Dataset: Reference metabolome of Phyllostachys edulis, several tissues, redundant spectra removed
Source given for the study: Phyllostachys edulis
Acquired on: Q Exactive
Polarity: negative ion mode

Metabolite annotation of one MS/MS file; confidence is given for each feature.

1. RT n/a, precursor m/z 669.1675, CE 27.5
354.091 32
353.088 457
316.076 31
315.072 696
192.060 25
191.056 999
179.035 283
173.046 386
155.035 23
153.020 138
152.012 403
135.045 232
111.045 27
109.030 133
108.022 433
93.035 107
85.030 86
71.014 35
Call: Ion formula probably C29H33O18-.
Annotated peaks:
353.088 C16H17O9-
315.072 C13H15O9-
191.056 C7H11O6-
179.035 C9H7O4-
173.046 C7H9O5-
153.020 C7H5O4-
152.012 C7H4O4-•
135.045 C8H7O2-
109.030 C6H5O2-
108.022 C6H4O2-•
93.035 C6H5O-
85.030 C4H5O2-

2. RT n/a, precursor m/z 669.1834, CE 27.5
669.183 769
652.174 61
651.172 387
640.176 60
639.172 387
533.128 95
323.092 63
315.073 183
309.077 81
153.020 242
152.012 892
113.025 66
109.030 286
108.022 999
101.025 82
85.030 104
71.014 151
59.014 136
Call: Ion C33H33O15-, likely [M-H]- of C33H34O15; structure open.
Annotated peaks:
669.183 precursor
651.172 C33H31O14-
639.172 C32H31O14-
315.073 C13H15O9-
309.077 C18H13O5-
153.020 C7H5O4-
152.012 C7H4O4-•
113.025 C5H5O3-
109.030 C6H5O2-
108.022 C6H4O2-•
101.025 C4H5O3-
85.030 C4H5O2-
71.014 C3H3O2-
59.014 C2H3O2-

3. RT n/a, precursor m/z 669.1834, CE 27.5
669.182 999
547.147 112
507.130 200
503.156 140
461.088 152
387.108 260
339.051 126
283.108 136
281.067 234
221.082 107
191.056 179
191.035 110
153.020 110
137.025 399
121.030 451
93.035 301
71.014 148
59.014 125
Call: Ion formula C33H33O15-; adduct and structure open.
Annotated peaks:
669.182 precursor
547.147 C26H27O13-
507.130 C27H23O10-
503.156 C25H27O11-
461.088 C25H17O9-
387.108 C20H19O8-
339.051 C18H11O7-
281.067 C13H13O7-
221.082 C12H13O4-
191.056 C7H11O6-
191.035 C10H7O4-
153.020 C7H5O4-
137.025 C7H5O3-
121.030 C7H5O2-
93.035 C6H5O-
71.014 C3H3O2-
59.014 C2H3O2-

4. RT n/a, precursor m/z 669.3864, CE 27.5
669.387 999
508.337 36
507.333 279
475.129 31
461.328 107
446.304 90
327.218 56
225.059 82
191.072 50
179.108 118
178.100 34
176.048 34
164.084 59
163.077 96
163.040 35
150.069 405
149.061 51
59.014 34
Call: Ion C35H57O12-, likely [M-H]- of C35H58O12; structure open.
Annotated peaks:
669.387 precursor
507.333 C29H47O7-
461.328 C28H45O5-
446.304 C27H42O5-•
327.218 C18H31O5-
191.072 C11H11O3-
179.108 C11H15O2-
164.084 C10H12O2-•
163.077 C10H11O2-
163.040 C9H7O3-
150.069 C9H10O2-•
149.061 C9H9O2-
59.014 C2H3O2-

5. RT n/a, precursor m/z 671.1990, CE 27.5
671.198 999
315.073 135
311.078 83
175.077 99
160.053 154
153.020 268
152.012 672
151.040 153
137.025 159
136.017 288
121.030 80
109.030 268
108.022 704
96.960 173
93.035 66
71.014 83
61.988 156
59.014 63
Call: Ion formula probably C33H35O15-.
Annotated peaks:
671.198 precursor
315.073 C13H15O9-
311.078 C14H15O8-
175.077 C11H11O2-
160.053 C10H8O2-•
153.020 C7H5O4-
152.012 C7H4O4-•
151.040 C8H7O3-
137.025 C7H5O3-
136.017 C7H4O3-•
121.030 C7H5O2-
109.030 C6H5O2-
108.022 C6H4O2-•
93.035 C6H5O-
71.014 C3H3O2-
59.014 C2H3O2-

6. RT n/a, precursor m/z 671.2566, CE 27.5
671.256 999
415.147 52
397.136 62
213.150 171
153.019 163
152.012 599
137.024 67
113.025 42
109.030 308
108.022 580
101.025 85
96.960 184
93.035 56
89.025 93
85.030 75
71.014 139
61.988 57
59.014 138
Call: Ion formula C31H43O16-; adduct and structure open.
Annotated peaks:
671.256 precursor
415.147 C15H27O13-
397.136 C15H25O12-
213.150 C12H21O3-
153.019 C7H5O4-
152.012 C7H4O4-•
137.024 C7H5O3-
113.025 C5H5O3-
109.030 C6H5O2-
108.022 C6H4O2-•
101.025 C4H5O3-
93.035 C6H5O-
89.025 C3H5O3-
85.030 C4H5O2-
71.014 C3H3O2-
59.014 C2H3O2-

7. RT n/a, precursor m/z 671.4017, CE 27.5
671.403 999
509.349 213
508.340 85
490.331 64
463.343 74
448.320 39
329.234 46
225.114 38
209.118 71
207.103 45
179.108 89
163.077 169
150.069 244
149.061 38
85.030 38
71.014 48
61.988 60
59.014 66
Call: Ion formula C35H59O12-; adduct and structure open. Likely class: Prenol lipids.
Annotated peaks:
671.403 precursor
509.349 C29H49O7-
490.331 C29H46O6-•
463.343 C28H47O5-
448.320 C27H44O5-•
329.234 C18H33O5-
225.114 C12H17O4-
209.118 C12H17O3-
207.103 C12H15O3-
179.108 C11H15O2-
163.077 C10H11O2-
150.069 C9H10O2-•
149.061 C9H9O2-
85.030 C4H5O2-
71.014 C3H3O2-
59.014 C2H3O2-

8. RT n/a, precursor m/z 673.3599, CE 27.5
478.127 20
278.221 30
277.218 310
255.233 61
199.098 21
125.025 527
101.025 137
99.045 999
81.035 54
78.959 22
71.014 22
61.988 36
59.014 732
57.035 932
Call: Ion C37H53O11-, likely [M-H]- of C37H54O11; structure open.
Annotated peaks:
277.218 C18H29O2-
255.233 C16H31O2-
125.025 C6H5O3-
101.025 C4H5O3-
99.045 C5H7O2-
81.035 C5H5O-
59.014 C2H3O2-
57.035 C3H5O-

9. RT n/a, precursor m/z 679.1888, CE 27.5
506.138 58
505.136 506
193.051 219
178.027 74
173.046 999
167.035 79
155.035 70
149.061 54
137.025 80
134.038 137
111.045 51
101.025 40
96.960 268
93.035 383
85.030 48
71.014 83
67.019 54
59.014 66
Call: Ion formula C31H35O17-; adduct and structure open.
Annotated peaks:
505.136 C24H25O12-
193.051 C10H9O4-
173.046 C7H9O5-
167.035 C8H7O4-
155.035 C7H7O4-
149.061 C9H9O2-
137.025 C7H5O3-
134.038 C8H6O2-•
111.045 C6H7O2-
101.025 C4H5O3-
93.035 C6H5O-
85.030 C4H5O2-
71.014 C3H3O2-
67.019 C4H3O-
59.014 C2H3O2-

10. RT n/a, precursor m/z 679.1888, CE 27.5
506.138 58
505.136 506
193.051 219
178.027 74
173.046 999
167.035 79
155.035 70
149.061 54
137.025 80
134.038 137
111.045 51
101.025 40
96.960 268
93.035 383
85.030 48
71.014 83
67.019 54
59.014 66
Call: Ion formula C31H35O17-; adduct and structure open.
Annotated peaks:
505.136 C24H25O12-
193.051 C10H9O4-
173.046 C7H9O5-
167.035 C8H7O4-
155.035 C7H7O4-
149.061 C9H9O2-
137.025 C7H5O3-
134.038 C8H6O2-•
111.045 C6H7O2-
101.025 C4H5O3-
93.035 C6H5O-
85.030 C4H5O2-
71.014 C3H3O2-
67.019 C4H3O-
59.014 C2H3O2-

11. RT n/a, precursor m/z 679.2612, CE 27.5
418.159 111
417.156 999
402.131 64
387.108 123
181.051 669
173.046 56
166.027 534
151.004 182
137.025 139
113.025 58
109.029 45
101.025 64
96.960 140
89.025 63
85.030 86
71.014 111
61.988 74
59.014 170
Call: Ion formula C33H43O15-; adduct and structure open. Likely class: Lignan glycosides.
Annotated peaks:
417.156 C22H25O8-
387.108 C20H19O8-
181.051 C9H9O4-
173.046 C7H9O5-
166.027 C8H6O4-•
137.025 C7H5O3-
113.025 C5H5O3-
109.029 C6H5O2-
101.025 C4H5O3-
89.025 C3H5O3-
85.030 C4H5O2-
71.014 C3H3O2-
59.014 C2H3O2-

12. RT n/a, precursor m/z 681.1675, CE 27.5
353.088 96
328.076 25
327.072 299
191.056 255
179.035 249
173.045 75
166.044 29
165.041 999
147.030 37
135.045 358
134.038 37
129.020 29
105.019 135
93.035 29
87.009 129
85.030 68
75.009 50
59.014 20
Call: Ion formula probably C30H33O18-.
Annotated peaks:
353.088 C16H17O9-
327.072 C14H15O9-
191.056 C7H11O6-
179.035 C9H7O4-
173.045 C7H9O5-
165.041 C5H9O6-
135.045 C8H7O2-
105.019 C3H5O4-
87.009 C3H3O3-
85.030 C4H5O2-
75.009 C2H3O3-

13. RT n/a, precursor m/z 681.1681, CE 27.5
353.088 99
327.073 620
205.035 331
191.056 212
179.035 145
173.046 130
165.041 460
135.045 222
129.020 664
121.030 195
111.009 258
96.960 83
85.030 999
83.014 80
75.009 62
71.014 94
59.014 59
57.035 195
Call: Ion formula probably C30H33O18-.
Annotated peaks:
353.088 C16H17O9-
327.073 C14H15O9-
205.035 C7H9O7-
191.056 C7H11O6-
179.035 C9H7O4-
173.046 C7H9O5-
165.041 C5H9O6-
135.045 C8H7O2-
129.020 C5H5O4-
121.030 C7H5O2-
111.009 C5H3O3-
85.030 C4H5O2-
83.014 C4H3O2-
75.009 C2H3O3-
71.014 C3H3O2-
59.014 C2H3O2-
57.035 C3H5O-

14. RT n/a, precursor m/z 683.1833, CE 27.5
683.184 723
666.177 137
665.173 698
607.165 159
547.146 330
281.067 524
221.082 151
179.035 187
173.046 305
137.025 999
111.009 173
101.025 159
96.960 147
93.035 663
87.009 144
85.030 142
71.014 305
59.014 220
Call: Ion C30H35O18-, likely [M-H]- of C30H36O18; structure open.
Annotated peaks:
683.184 precursor
665.173 C30H33O17-
547.146 C26H27O13-
281.067 C13H13O7-
221.082 C12H13O4-
179.035 C9H7O4-
173.046 C7H9O5-
137.025 C7H5O3-
111.009 C5H3O3-
101.025 C4H5O3-
93.035 C6H5O-
87.009 C3H3O3-
85.030 C4H5O2-
71.014 C3H3O2-
59.014 C2H3O2-

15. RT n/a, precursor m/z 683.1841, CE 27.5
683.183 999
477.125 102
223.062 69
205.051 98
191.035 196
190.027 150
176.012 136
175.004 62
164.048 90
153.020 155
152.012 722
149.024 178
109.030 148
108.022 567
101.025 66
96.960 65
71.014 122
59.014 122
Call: Ion formula C30H35O18-; adduct and structure open.
Annotated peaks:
683.183 precursor
477.125 C19H25O14-
223.062 C11H11O5-
205.051 C11H9O4-
191.035 C10H7O4-
190.027 C10H6O4-•
164.048 C9H8O3-•
153.020 C7H5O4-
152.012 C7H4O4-•
149.024 C8H5O3-
109.030 C6H5O2-
108.022 C6H4O2-•
101.025 C4H5O3-
71.014 C3H3O2-
59.014 C2H3O2-

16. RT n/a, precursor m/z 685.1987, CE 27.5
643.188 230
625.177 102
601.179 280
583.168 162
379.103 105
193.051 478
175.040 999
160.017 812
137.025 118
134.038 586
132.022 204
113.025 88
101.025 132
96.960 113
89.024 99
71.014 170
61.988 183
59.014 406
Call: Ion formula C30H37O18-; adduct and structure open. Likely class: Carboxylic acids and derivatives.
Annotated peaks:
643.188 C28H35O17-
625.177 C28H33O16-
601.179 C26H33O16-
583.168 C26H31O15-
193.051 C10H9O4-
175.040 C10H7O3-
137.025 C7H5O3-
134.038 C8H6O2-•
113.025 C5H5O3-
101.025 C4H5O3-
89.024 C3H5O3-
71.014 C3H3O2-
59.014 C2H3O2-

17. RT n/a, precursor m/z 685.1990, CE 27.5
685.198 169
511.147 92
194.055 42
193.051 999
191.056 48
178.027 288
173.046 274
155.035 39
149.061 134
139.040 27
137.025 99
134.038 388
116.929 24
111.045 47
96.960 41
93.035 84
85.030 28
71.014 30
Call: Ion formula C30H37O18-; adduct and structure open.
Annotated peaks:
685.198 precursor
511.147 C23H27O13-
193.051 C10H9O4-
191.056 C7H11O6-
178.027 C9H6O4-•
173.046 C7H9O5-
149.061 C9H9O2-
137.025 C7H5O3-
134.038 C8H6O2-•
111.045 C6H7O2-
93.035 C6H5O-

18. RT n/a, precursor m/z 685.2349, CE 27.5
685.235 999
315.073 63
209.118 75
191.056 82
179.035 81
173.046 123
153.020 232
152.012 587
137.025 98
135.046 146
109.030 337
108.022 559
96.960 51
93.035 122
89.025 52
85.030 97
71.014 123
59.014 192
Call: Ion C31H41O17-, likely [M-H]- of C31H42O17; structure open.
Annotated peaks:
685.235 precursor
315.073 C13H15O9-
209.118 C12H17O3-
191.056 C7H11O6-
179.035 C9H7O4-
173.046 C7H9O5-
153.020 C7H5O4-
152.012 C7H4O4-•
137.025 C7H5O3-
135.046 C8H7O2-
109.030 C6H5O2-
108.022 C6H4O2-•
93.035 C6H5O-
89.025 C3H5O3-
85.030 C4H5O2-
71.014 C3H3O2-
59.014 C2H3O2-

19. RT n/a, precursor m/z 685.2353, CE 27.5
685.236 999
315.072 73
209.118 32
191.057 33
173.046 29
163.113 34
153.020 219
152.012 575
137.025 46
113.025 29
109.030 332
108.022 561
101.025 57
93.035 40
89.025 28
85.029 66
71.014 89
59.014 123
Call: Ion formula C31H41O17-; adduct and structure open.
Annotated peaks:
685.236 precursor
315.072 C13H15O9-
209.118 C12H17O3-
191.057 C7H11O6-
173.046 C7H9O5-
163.113 C11H15O-
153.020 C7H5O4-
152.012 C7H4O4-•
137.025 C7H5O3-
113.025 C5H5O3-
109.030 C6H5O2-
108.022 C6H4O2-•
101.025 C4H5O3-
93.035 C6H5O-
89.025 C3H5O3-
85.029 C4H5O2-
71.014 C3H3O2-
59.014 C2H3O2-

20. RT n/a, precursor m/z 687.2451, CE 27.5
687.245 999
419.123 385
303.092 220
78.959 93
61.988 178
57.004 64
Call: No confident match or formula.

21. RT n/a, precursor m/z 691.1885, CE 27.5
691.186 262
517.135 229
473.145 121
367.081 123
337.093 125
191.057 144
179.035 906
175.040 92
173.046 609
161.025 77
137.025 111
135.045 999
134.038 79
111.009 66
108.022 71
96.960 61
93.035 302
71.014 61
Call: Ion formula C32H35O17-; adduct and structure open. Likely class: Organooxygen compounds.
Annotated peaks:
691.186 precursor
517.135 C25H25O12-
473.145 C24H25O10-
337.093 C16H17O8-
191.057 C7H11O6-
179.035 C9H7O4-
175.040 C10H7O3-
173.046 C7H9O5-
161.025 C9H5O3-
137.025 C7H5O3-
135.045 C8H7O2-
111.009 C5H3O3-
93.035 C6H5O-
71.014 C3H3O2-

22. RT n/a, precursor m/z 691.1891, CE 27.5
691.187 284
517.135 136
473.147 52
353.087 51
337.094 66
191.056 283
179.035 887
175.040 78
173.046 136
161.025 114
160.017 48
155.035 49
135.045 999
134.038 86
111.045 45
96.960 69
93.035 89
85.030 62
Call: Ion C32H35O17-, likely [M-H]- of C32H36O17; structure open.
Structure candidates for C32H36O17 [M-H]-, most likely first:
COc1cc(C=CC(=O)OCC2OC(Oc3ccc(C=CC(=O)OC4CC(O)(C(=O)O)CC(O)C4O)cc3O)C(O)C(O)C2O)ccc1O (in silico) (15%)
none of these (85%)
Annotated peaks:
691.187 precursor
517.135 C25H25O12-
473.147 C24H25O10-
337.094 C16H17O8-
191.056 C7H11O6-
179.035 C9H7O4-
175.040 C10H7O3-
173.046 C7H9O5-
161.025 C9H5O3-
155.035 C7H7O4-
135.045 C8H7O2-
111.045 C6H7O2-
93.035 C6H5O-
85.030 C4H5O2-

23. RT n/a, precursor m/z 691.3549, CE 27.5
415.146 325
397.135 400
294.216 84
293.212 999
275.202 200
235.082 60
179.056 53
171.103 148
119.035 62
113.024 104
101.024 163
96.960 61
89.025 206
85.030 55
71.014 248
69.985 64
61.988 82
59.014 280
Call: Ion formula probably C33H55O15-.
Annotated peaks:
415.146 C15H27O13-
397.135 C15H25O12-
293.212 C18H29O3-
275.202 C18H27O2-
235.082 C9H15O7-
179.056 C6H11O6-
171.103 C9H15O3-
119.035 C4H7O4-
113.024 C5H5O3-
101.024 C4H5O3-
89.025 C3H5O3-
85.030 C4H5O2-
71.014 C3H3O2-
59.014 C2H3O2-

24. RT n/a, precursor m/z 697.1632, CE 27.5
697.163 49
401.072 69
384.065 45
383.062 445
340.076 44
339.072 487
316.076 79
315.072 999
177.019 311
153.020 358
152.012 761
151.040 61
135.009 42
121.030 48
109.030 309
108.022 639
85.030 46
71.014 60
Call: Ion C30H33O19-, likely [M-H]- of C30H34O19; structure open.
Annotated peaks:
697.163 precursor
401.072 C16H17O12-
383.062 C16H15O11-
339.072 C15H15O9-
315.072 C13H15O9-
177.019 C9H5O4-
153.020 C7H5O4-
152.012 C7H4O4-•
151.040 C8H7O3-
121.030 C7H5O2-
109.030 C6H5O2-
108.022 C6H4O2-•
85.030 C4H5O2-
71.014 C3H3O2-

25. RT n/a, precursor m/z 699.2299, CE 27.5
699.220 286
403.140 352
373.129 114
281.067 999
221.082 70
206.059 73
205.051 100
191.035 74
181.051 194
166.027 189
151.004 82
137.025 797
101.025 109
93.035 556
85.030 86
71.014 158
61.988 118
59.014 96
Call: Ion formula probably C35H39O15-.
Annotated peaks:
403.140 C21H23O8-
373.129 C20H21O7-
281.067 C13H13O7-
221.082 C12H13O4-
205.051 C11H9O4-
191.035 C10H7O4-
181.051 C9H9O4-
166.027 C8H6O4-•
137.025 C7H5O3-
101.025 C4H5O3-
93.035 C6H5O-
85.030 C4H5O2-
71.014 C3H3O2-
59.014 C2H3O2-

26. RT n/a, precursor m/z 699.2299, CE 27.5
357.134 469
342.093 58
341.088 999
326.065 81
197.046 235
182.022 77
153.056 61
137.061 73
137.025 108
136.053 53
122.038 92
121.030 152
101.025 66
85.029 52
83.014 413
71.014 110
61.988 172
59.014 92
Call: Ion formula probably C35H39O15-.
Annotated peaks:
357.134 C20H21O6-
341.088 C15H17O9-
197.046 C9H9O5-
153.056 C8H9O3-
137.061 C8H9O2-
137.025 C7H5O3-
121.030 C7H5O2-
101.025 C4H5O3-
85.029 C4H5O2-
83.014 C4H3O2-
71.014 C3H3O2-
59.014 C2H3O2-

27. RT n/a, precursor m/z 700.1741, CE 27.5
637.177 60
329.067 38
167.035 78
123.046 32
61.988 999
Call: Level 4: C29H34NO19-.
Annotated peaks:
167.035 C8H7O4-

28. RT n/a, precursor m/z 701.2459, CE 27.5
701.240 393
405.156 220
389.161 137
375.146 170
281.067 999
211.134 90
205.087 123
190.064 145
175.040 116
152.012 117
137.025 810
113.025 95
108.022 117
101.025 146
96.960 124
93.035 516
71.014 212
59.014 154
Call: Ion C35H41O15-, likely [M-H]- of C35H42O15; structure open.
Structure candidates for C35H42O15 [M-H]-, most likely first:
COc1cc(C2c3c(cc(OC)c(O)c3OC)CC(CO)C2COC2OC(COC(=O)c3ccc(O)cc3)C(O)C(O)C2O)cc(OC)c1O (in silico) (13%)
COc1cc(C2c3c(cc(OC)c(O)c3OC)CC(CO)C2COC2OC(CO)C(O)C(O)C2OC(=O)c2ccc(O)cc2)cc(OC)c1O (in silico) (4%)
none of these (83%)
Annotated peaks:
701.240 precursor
405.156 C21H25O8-
389.161 C21H25O7-
375.146 C20H23O7-
281.067 C13H13O7-
211.134 C12H19O3-
205.087 C12H13O3-
190.064 C11H10O3-•
175.040 C10H7O3-
152.012 C7H4O4-•
137.025 C7H5O3-
113.025 C5H5O3-
108.022 C6H4O2-•
101.025 C4H5O3-
93.035 C6H5O-
71.014 C3H3O2-
59.014 C2H3O2-

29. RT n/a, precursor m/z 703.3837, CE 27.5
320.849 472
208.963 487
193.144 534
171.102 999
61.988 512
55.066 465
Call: No annotation.
